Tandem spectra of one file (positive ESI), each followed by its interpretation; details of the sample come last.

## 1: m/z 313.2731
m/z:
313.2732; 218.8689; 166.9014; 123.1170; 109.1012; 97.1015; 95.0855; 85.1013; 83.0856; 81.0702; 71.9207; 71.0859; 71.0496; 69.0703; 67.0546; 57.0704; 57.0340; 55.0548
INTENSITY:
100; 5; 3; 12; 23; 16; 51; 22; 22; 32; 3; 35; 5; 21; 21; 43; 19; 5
Composition C19H37O3+; not identified further. Class: Glycerolipids. Possibly formed in the source. Confidence 1.00. Observed at 6.9 min.
Assigned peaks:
m/z 55.0548 C4H7+
m/z 57.0340 C3H5O+
m/z 57.0704 C4H9+
m/z 67.0546 C5H7+
m/z 69.0703 C5H9+
m/z 71.0496 C4H7O+
m/z 71.0859 C5H11+
m/z 81.0702 C6H9+
m/z 83.0856 C6H11+
m/z 85.1013 C6H13+
m/z 95.0855 C7H11+
m/z 97.1015 C7H13+
m/z 109.1012 C8H13+
m/z 123.1170 C9H15+
m/z 313.2732 C19H37O3+ precursor

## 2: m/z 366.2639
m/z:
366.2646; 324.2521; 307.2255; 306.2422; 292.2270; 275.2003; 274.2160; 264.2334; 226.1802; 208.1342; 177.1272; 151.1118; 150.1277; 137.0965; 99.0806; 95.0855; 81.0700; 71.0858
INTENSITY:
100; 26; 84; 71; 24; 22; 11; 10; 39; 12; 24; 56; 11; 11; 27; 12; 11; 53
Composition C21H36NO4+; not identified further. Confidence 0.99. Observed at 6.9 min.
Assigned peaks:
m/z 71.0858 C5H11+
m/z 81.0700 C6H9+
m/z 95.0855 C7H11+
m/z 99.0806 C6H11O+
m/z 137.0965 C9H13O+
m/z 150.1277 C10H16N+
m/z 151.1118 C10H15O+
m/z 177.1272 C12H17O+
m/z 208.1342 C12H18NO2+
m/z 226.1802 C13H24NO2+
m/z 264.2334 C17H30NO+
m/z 274.2160 C18H28NO+ (loss of C3H8O3)
m/z 275.2003 C18H27O2+ (loss of C3H9NO2)
m/z 292.2270 C18H30NO2+ (loss of C3H6O2)
m/z 306.2422 C19H32NO2+ (loss of C2H4O2)
m/z 307.2255 C19H31O3+ (loss of C2H5NO)
m/z 324.2521 C19H34NO3+ (loss of C2H2O)
m/z 366.2646 C21H36NO4+ precursor

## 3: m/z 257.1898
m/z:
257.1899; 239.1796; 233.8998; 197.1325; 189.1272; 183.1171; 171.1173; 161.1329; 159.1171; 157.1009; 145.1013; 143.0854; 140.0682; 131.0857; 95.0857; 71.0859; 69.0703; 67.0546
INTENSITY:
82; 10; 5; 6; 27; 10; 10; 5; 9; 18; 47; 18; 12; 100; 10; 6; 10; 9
Composition C18H25O+; not identified further. Confidence 0.99. Observed at 7.0 min.
Assigned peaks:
m/z 67.0546 C5H7+
m/z 69.0703 C5H9+
m/z 71.0859 C5H11+
m/z 95.0857 C7H11+
m/z 131.0857 C10H11+
m/z 143.0854 C11H11+
m/z 145.1013 C11H13+
m/z 157.1009 C12H13+
m/z 159.1171 C12H15+ (loss of C6H10O)
m/z 161.1329 C12H17+ (loss of C6H8O)
m/z 171.1173 C13H15+ (loss of C5H10O)
m/z 183.1171 C14H15+ (loss of C4H10O)
m/z 189.1272 C13H17O+ (loss of C5H8)
m/z 197.1325 C15H17+ (loss of C3H8O)
m/z 239.1796 C18H23+ (loss of H2O)
m/z 257.1899 C18H25O+ precursor

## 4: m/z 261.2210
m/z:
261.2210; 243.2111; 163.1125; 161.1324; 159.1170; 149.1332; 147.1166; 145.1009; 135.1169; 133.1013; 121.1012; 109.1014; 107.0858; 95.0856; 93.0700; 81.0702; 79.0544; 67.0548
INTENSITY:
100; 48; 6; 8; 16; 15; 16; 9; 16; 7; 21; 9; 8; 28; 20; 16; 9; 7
Composition C18H29O+; not identified further. Class: Fatty Acyls. Confidence 1.00. Observed at 7.0 min.
Assigned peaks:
m/z 67.0548 C5H7+
m/z 79.0544 C6H7+
m/z 81.0702 C6H9+
m/z 93.0700 C7H9+
m/z 95.0856 C7H11+
m/z 107.0858 C8H11+
m/z 109.1014 C8H13+
m/z 121.1012 C9H13+
m/z 133.1013 C10H13+
m/z 135.1169 C10H15+
m/z 145.1009 C11H13+
m/z 147.1166 C11H15+
m/z 149.1332 C11H17+
m/z 159.1170 C12H15+
m/z 161.1324 C12H17+
m/z 163.1125 C11H15O+ (loss of C7H14)
m/z 243.2111 C18H27+ (loss of H2O)
m/z 261.2210 C18H29O+ precursor

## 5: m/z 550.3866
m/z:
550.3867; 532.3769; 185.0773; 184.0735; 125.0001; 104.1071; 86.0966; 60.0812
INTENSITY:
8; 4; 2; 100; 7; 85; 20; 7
[M+H]+ of LPC 20:1, C28H56NO7P (rule-based lipid annotation). Observed at 7.0 min.
Assigned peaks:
m/z 60.0812 C3H10N+
m/z 86.0966 C5H12N+
m/z 104.1071 C5H14NO+
m/z 125.0001 C2H6O4P+
m/z 184.0735 C5H15NO4P+
m/z 550.3867 C28H57NO7P+ precursor

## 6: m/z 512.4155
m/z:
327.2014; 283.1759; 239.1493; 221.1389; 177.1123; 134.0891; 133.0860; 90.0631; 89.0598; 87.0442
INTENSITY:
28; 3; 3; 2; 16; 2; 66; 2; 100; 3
C26H58NO8+; most likely C26H54O8 as [M+NH4]+. No structure assigned. Class: Organooxygen compounds. Confidence 0.96. Observed at 7.0 min.
Assigned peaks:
m/z 89.0598 C4H9O2+
m/z 133.0860 C6H13O3+
m/z 177.1123 C8H17O4+
m/z 327.2014 C14H31O8+
Possible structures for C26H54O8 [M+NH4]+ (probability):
Dodecylheptaglycol, CCCCCCCCCCCCOCCOCCOCCOCCOCCOCCOCCO, p=0.30
CCCCCCCCCCC(C)OCCOCCOCCOCCOCCOCCOCCO (in silico), p=0.05
not listed, p=0.65

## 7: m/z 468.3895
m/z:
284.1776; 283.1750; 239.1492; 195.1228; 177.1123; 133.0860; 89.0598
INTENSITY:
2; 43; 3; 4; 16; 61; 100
C24H54NO7+; most likely C24H50O7 as [M+NH4]+. No structure assigned. Class: Organooxygen compounds. Confidence 0.90. Observed at 7.0 min.
Assigned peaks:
m/z 195.1228 C8H19O5+
m/z 283.1750 C12H27O7+
Possible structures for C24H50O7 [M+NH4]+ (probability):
Hexaethylene glycol monododecyl ether, CCCCCCCCCCCCOCCOCCOCCOCCOCCOCCO, p=0.15
CCCCCCCCCCC(C)OCCOCCOCCOCCOCCOCCO (in silico), p=0.05
CCCCCCCC(CCCC)OCCOCCOCCOCCOCCOCCO, p=0.04
not listed, p=0.76

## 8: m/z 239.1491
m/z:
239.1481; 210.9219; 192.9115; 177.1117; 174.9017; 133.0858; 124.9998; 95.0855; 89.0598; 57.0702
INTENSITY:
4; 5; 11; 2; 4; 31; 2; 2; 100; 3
Composition C10H23O6+; not identified further. Class: Organooxygen compounds. Possibly formed in the source. Confidence 1.00. Observed at 7.0 min.
Assigned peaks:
m/z 89.0598 C4H9O2+
m/z 133.0858 C6H13O3+
m/z 239.1481 C10H23O6+ precursor

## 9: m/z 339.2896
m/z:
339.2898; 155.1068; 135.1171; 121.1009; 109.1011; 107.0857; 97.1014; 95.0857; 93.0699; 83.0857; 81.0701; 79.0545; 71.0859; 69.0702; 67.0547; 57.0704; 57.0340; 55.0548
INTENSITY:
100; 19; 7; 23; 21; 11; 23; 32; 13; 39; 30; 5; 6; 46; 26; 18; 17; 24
Composition C21H39O3+; not identified further. Class: Glycerolipids. Confidence 1.00. Observed at 7.1 min.
Assigned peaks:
m/z 55.0548 C4H7+
m/z 57.0340 C3H5O+
m/z 57.0704 C4H9+
m/z 67.0547 C5H7+
m/z 69.0702 C5H9+
m/z 71.0859 C5H11+
m/z 79.0545 C6H7+
m/z 81.0701 C6H9+
m/z 83.0857 C6H11+
m/z 93.0699 C7H9+
m/z 95.0857 C7H11+
m/z 97.1014 C7H13+
m/z 107.0857 C8H11+
m/z 109.1011 C8H13+
m/z 121.1009 C9H13+
m/z 135.1171 C10H15+
m/z 155.1068 C9H15O2+
m/z 339.2898 C21H39O3+ precursor

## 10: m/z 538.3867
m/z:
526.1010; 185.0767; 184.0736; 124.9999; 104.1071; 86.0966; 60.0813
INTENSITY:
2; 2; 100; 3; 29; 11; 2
Level 3: LPC 19:0 | C27H56NO7P | [M+H]+. Observed at 7.1 min.
Assigned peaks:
m/z 86.0966 C5H12N+
m/z 104.1071 C5H14NO+
m/z 184.0736 C5H15NO4P+

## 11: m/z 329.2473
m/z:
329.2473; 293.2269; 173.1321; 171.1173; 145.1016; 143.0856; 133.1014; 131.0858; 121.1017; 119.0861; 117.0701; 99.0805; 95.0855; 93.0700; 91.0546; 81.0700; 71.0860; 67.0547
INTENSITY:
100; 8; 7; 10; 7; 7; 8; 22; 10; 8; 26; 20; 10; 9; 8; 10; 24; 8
Composition C22H33O2+; not identified further. Confidence 1.00. Observed at 7.1 min.
Assigned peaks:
m/z 67.0547 C5H7+
m/z 71.0860 C5H11+
m/z 81.0700 C6H9+
m/z 91.0546 C7H7+
m/z 93.0700 C7H9+
m/z 95.0855 C7H11+
m/z 99.0805 C6H11O+
m/z 117.0701 C9H9+
m/z 119.0861 C9H11+
m/z 121.1017 C9H13+
m/z 131.0858 C10H11+
m/z 133.1014 C10H13+
m/z 143.0856 C11H11+
m/z 145.1016 C11H13+
m/z 171.1173 C13H15+
m/z 173.1321 C13H17+
m/z 293.2269 C22H29+ (loss of 2 H2O)
m/z 329.2473 C22H33O2+ precursor

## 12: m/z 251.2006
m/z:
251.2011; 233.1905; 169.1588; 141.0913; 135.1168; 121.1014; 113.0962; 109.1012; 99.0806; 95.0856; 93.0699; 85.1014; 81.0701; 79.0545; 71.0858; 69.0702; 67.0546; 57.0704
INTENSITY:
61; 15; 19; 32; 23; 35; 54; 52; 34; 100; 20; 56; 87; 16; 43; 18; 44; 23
Composition C16H27O2+; not identified further. Confidence 1.00. Observed at 7.1 min.
Assigned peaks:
m/z 57.0704 C4H9+
m/z 67.0546 C5H7+
m/z 69.0702 C5H9+
m/z 71.0858 C5H11+
m/z 79.0545 C6H7+
m/z 81.0701 C6H9+
m/z 85.1014 C6H13+
m/z 93.0699 C7H9+
m/z 95.0856 C7H11+
m/z 99.0806 C6H11O+
m/z 109.1012 C8H13+
m/z 113.0962 C7H13O+
m/z 121.1014 C9H13+
m/z 135.1168 C10H15+
m/z 141.0913 C8H13O2+
m/z 169.1588 C11H21O+ (loss of C5H6O)
m/z 233.1905 C16H25O+ (loss of H2O)
m/z 251.2011 C16H27O2+ precursor

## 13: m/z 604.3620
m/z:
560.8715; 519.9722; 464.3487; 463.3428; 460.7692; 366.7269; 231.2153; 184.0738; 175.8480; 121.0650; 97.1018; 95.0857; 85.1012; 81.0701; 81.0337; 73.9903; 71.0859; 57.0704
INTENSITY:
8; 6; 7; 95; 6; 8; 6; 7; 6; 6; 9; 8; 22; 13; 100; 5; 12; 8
Composition C30H55NO9P+; not identified further. Class: Glycerophospholipids. Confidence 0.94. Observed at 7.1 min.
Assigned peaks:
m/z 57.0704 C4H9+
m/z 71.0859 C5H11+
m/z 81.0337 C5H5O+
m/z 81.0701 C6H9+
m/z 85.1012 C6H13+
m/z 95.0857 C7H11+
m/z 97.1018 C7H13+
m/z 121.0650 C8H9O+
m/z 184.0738 C5H15NO4P+
m/z 463.3428 C28H47O5+

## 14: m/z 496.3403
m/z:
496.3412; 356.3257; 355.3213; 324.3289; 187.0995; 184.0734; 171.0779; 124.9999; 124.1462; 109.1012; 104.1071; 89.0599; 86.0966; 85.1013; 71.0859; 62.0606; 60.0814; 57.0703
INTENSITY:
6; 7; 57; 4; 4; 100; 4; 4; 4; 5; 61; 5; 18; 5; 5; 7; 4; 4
Composition C24H51NO7P+; not identified further. Class: Glycerophospholipids. Confidence 1.00. Observed at 7.1 min.
Assigned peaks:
m/z 60.0814 C3H10N+
m/z 62.0606 C2H8NO+
m/z 71.0859 C5H11+
m/z 85.1013 C6H13+
m/z 86.0966 C5H12N+
m/z 104.1071 C5H14NO+
m/z 109.1012 C8H13+
m/z 124.9999 C2H6O4P+
m/z 171.0779 C5H16O4P+
m/z 184.0734 C5H15NO4P+
m/z 355.3213 C22H43O3+
m/z 496.3412 C24H51NO7P+ precursor

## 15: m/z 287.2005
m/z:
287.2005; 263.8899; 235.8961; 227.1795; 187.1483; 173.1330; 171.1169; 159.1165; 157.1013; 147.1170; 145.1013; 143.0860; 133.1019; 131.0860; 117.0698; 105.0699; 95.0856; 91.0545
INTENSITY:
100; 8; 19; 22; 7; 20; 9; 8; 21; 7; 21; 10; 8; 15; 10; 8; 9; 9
Composition C19H27O2+; not identified further. Confidence 1.00. Observed at 7.2 min.
Assigned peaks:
m/z 91.0545 C7H7+
m/z 95.0856 C7H11+
m/z 105.0699 C8H9+
m/z 117.0698 C9H9+
m/z 131.0860 C10H11+
m/z 133.1019 C10H13+
m/z 143.0860 C11H11+
m/z 145.1013 C11H13+
m/z 147.1170 C11H15+
m/z 157.1013 C12H13+
m/z 159.1165 C12H15+
m/z 171.1169 C13H15+
m/z 173.1330 C13H17+
m/z 187.1483 C14H19+
m/z 227.1795 C17H23+ (loss of C2H4O2)
m/z 287.2005 C19H27O2+ precursor

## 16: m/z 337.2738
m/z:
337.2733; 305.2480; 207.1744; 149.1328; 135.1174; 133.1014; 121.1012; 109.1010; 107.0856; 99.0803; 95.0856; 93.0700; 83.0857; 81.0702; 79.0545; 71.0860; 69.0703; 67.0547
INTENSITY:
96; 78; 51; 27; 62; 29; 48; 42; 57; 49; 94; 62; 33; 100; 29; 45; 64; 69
Composition C21H37O3+; not identified further. Confidence 1.00. Observed at 7.2 min.
Assigned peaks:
m/z 67.0547 C5H7+
m/z 69.0703 C5H9+
m/z 71.0860 C5H11+
m/z 79.0545 C6H7+
m/z 81.0702 C6H9+
m/z 83.0857 C6H11+
m/z 93.0700 C7H9+
m/z 95.0856 C7H11+
m/z 99.0803 C6H11O+
m/z 107.0856 C8H11+
m/z 109.1010 C8H13+
m/z 121.1012 C9H13+
m/z 133.1014 C10H13+
m/z 135.1174 C10H15+
m/z 149.1328 C11H17+
m/z 207.1744 C14H23O+
m/z 305.2480 C20H33O2+ (loss of CH4O)
m/z 337.2733 C21H37O3+ precursor

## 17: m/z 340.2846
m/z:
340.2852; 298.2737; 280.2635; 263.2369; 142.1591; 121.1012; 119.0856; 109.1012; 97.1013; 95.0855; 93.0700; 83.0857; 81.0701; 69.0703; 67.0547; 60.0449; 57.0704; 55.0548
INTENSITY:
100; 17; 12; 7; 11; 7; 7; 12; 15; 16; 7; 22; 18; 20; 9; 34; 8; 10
Composition C20H38NO3+; not identified further. Confidence 1.00. Observed at 7.2 min.
Assigned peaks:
m/z 55.0548 C4H7+
m/z 57.0704 C4H9+
m/z 60.0449 C2H6NO+
m/z 67.0547 C5H7+
m/z 69.0703 C5H9+
m/z 81.0701 C6H9+
m/z 83.0857 C6H11+
m/z 93.0700 C7H9+
m/z 95.0855 C7H11+
m/z 97.1013 C7H13+
m/z 109.1012 C8H13+
m/z 119.0856 C9H11+
m/z 121.1012 C9H13+
m/z 142.1591 C9H20N+
m/z 263.2369 C18H31O+ (loss of C2H7NO2)
m/z 280.2635 C18H34NO+ (loss of C2H4O2)
m/z 298.2737 C18H36NO2+ (loss of C2H2O)
m/z 340.2852 C20H38NO3+ precursor

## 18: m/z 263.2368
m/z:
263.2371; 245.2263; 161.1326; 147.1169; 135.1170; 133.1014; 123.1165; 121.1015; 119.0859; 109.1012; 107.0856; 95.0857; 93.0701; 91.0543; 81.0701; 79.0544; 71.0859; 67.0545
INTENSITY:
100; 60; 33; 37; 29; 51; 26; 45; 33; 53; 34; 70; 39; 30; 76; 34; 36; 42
Composition C18H31O+; not identified further. Class: Fatty Acyls. Confidence 1.00. Observed at 7.2 min.
Assigned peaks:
m/z 67.0545 C5H7+
m/z 71.0859 C5H11+
m/z 79.0544 C6H7+
m/z 81.0701 C6H9+
m/z 91.0543 C7H7+
m/z 93.0701 C7H9+
m/z 95.0857 C7H11+
m/z 107.0856 C8H11+
m/z 109.1012 C8H13+
m/z 119.0859 C9H11+
m/z 121.1015 C9H13+
m/z 123.1165 C9H15+
m/z 133.1014 C10H13+
m/z 135.1170 C10H15+
m/z 147.1169 C11H15+
m/z 161.1326 C12H17+
m/z 245.2263 C18H29+ (loss of H2O)
m/z 263.2371 C18H31O+ precursor

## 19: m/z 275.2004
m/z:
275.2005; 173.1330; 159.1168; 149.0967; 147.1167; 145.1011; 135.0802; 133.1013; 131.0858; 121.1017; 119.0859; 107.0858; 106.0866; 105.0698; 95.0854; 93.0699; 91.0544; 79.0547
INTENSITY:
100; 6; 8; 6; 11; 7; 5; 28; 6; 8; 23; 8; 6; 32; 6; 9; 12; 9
Composition C18H27O2+; not identified further. Class: Fatty Acyls. Confidence 1.00. Observed at 7.2 min.
Assigned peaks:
m/z 79.0547 C6H7+
m/z 91.0544 C7H7+
m/z 93.0699 C7H9+
m/z 95.0854 C7H11+
m/z 105.0698 C8H9+
m/z 107.0858 C8H11+
m/z 119.0859 C9H11+
m/z 121.1017 C9H13+
m/z 131.0858 C10H11+
m/z 133.1013 C10H13+
m/z 135.0802 C9H11O+
m/z 145.1011 C11H13+
m/z 147.1167 C11H15+
m/z 149.0967 C10H13O+
m/z 159.1168 C12H15+
m/z 173.1330 C13H17+
m/z 275.2005 C18H27O2+ precursor

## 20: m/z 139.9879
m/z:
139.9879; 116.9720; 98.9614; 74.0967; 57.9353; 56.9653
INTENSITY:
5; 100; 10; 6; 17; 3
No annotation. Observed at 7.3 min.

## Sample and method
Source: Mus musculus
Instrument: Q Exactive
Study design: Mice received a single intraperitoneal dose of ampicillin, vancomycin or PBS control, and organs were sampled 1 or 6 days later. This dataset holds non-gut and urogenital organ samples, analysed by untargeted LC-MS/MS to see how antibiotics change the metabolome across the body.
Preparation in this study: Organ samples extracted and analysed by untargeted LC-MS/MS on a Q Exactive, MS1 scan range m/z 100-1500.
Run details: sex: female; material: heart
Study: ABX 3D Mouse Plates 22-28
